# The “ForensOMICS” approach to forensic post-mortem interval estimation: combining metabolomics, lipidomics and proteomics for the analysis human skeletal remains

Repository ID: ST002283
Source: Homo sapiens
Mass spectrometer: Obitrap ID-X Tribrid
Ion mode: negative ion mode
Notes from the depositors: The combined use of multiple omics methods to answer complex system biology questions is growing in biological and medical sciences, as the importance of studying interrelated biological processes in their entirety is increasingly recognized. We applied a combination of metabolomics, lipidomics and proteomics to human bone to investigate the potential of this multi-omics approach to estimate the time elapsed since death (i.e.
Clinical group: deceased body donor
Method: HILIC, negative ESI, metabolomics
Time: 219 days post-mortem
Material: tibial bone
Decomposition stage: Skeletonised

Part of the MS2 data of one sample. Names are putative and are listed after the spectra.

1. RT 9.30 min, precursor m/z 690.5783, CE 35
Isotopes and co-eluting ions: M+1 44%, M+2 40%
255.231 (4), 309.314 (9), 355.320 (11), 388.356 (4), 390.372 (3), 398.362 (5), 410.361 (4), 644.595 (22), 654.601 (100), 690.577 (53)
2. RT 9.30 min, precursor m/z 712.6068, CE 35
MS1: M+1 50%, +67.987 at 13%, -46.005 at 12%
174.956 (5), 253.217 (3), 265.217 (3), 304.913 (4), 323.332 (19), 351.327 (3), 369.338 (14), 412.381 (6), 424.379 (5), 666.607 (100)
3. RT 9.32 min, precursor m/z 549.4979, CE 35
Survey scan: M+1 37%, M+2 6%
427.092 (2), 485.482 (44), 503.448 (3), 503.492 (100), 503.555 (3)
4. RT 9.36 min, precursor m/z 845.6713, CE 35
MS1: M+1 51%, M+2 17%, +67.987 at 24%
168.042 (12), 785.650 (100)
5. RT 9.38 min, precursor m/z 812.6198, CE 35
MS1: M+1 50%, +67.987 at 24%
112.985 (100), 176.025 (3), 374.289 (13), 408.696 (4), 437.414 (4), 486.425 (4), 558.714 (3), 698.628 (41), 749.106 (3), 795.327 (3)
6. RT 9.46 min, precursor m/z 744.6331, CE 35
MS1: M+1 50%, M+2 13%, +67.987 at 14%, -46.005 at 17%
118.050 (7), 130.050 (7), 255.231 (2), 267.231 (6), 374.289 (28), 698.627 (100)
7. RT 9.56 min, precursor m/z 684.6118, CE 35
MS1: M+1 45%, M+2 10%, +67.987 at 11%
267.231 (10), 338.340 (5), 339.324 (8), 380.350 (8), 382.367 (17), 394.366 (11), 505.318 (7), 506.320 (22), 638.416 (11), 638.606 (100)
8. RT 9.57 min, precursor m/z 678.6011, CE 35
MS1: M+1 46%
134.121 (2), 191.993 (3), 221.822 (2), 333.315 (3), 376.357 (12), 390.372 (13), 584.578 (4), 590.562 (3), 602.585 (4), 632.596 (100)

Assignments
1 (690.5783): Ion C40H81ClNO5-, likely [M+Cl]- of C40H81NO5; structure open. Likely class: Sphingolipids. Confidence 0.96.
Assigned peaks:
  690.577 = precursor
  654.601 = C40H80NO5- (HCl lost)
  398.362 = C24H48NO3-
  355.320 = C22H43O3-
  309.314 = C21H41O-
2 (712.6068): The ion is C42H82NO7-.
Assigned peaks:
  666.607 = C41H80NO5- (CH2O2 lost)
  424.379 = C26H50NO3-
  412.381 = C25H50NO3-
  369.338 = C23H45O3-
  323.332 = C22H43O-
3 (549.4979): Formula only (level 4): ion C34H65N2O3-; adduct uncertain.
Assigned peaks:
  503.492 = C33H63N2O- (CH2O2 lost)
  485.482 = C33H61N2- (CH2O2 + H2O lost)
4 (845.6713): Fragments are those of a sphingomyelin. Mass fits SM 41:1;O2, C46H93N2O6P, as [M+HCOO]-. Sum composition; the individual chains are not resolved.
Assigned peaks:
  785.650 = C45H90N2O6P- (C2H4O2 lost)
  168.042 = C4H11NO4P-
5 (812.6198): The ion is C44H87NNaO10-. Another ion of the same compound would help confirm this.
Assigned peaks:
  698.628 = C42H84NO6- (C2H3NaO4 lost)
  374.289 = C20H40NO5-
  112.985 = C2H2NaO4-
6 (744.6331): The ion is C43H86NO8-. Likely class: Sphingolipids. Confidence 0.99.
Assigned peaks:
  698.627 = C42H84NO6- (CH2O2 lost)
  374.289 = C20H40NO5-
  267.231 = C17H31O2-
  130.050 = C5H8NO3-
  118.050 = C4H8NO3-
7 (684.6118): The ion is C41H82NO6-.
Assigned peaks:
  638.606 = C40H80NO4- (CH2O2 lost)
  394.366 = C25H48NO2-
  382.367 = C24H48NO2-
  380.350 = C24H46NO2-
  339.324 = C22H43O2-
  338.340 = C22H44NO-
  267.231 = C17H31O2-
8 (678.6011): The ion is C42H80NO5-. Likely class: Sphingolipids.
Assigned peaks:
  632.596 = C41H78NO3- (CH2O2 lost)
  602.585 = C40H76NO2- (C2H4O3 lost)
  390.372 = C26H48NO-
  376.357 = C25H46NO-
